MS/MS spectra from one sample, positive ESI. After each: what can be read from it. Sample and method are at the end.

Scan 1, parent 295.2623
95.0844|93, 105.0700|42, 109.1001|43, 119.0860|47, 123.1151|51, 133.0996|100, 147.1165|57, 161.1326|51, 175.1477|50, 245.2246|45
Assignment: Ion formula C19H35O2+; adduct and structure open. Likely class: Fatty Acyls. RT 12.4 min.
Peak formulas, by exact mass: 95.0844: C7H11+ | 105.0700: C8H9+ | 109.1001: C8H13+ | 119.0860: C9H11+ | 123.1151: C9H15+ | 133.0996: C10H13+ | 147.1165: C11H15+ | 161.1326: C12H17+ | 245.2246: C18H29+ (CH6O2 lost)

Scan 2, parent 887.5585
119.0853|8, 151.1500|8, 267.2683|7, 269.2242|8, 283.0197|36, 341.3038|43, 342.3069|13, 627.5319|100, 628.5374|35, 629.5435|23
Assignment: Ion C47H84O13P+, likely [M+H]+ of C47H83O13P; structure open. RT 12.9 min.
Peak formulas, by exact mass: 119.0853: C9H11+ | 267.2683: C18H35O+ | 269.2242: C20H29+ | 341.3038: C21H41O3+ | 627.5319: C41H71O4+

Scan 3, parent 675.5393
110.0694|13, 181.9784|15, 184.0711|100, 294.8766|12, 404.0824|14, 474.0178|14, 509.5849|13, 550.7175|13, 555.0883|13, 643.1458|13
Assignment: [M+H]+ of SM 32:1;O2, C37H75N2O6P (rule-based lipid annotation). RT 12.0 min.
Peak formulas, by exact mass: 184.0711: C5H15NO4P+

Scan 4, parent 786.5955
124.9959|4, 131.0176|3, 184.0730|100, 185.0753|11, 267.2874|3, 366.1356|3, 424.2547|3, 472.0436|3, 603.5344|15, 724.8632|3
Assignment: Lipid: PC 36:2 (C44H84NO8P, [M+H]+). RT 12.6 min.
Peak formulas, by exact mass: 603.5344: C39H71O4+

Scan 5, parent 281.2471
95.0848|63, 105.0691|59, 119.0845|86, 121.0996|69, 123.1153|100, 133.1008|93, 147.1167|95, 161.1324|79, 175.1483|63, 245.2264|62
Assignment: C18H32O2, [M+H]+: FA 18:2 or an isomer (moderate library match). Belongs to fatty acid. RT 11.0 min.
Peak formulas, by exact mass: 95.0848: C7H11+ | 105.0691: C8H9+ | 119.0845: C9H11+ | 121.0996: C9H13+ | 123.1153: C9H15+ | 133.1008: C10H13+ | 147.1167: C11H15+ | 245.2264: C18H29+ (2 H2O lost)

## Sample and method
Species: Mus musculus
Acquired on: maXis
Preparation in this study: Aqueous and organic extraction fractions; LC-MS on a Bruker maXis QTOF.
Sample: extract: aqueous
Data set: Mouse dataset
MassIVE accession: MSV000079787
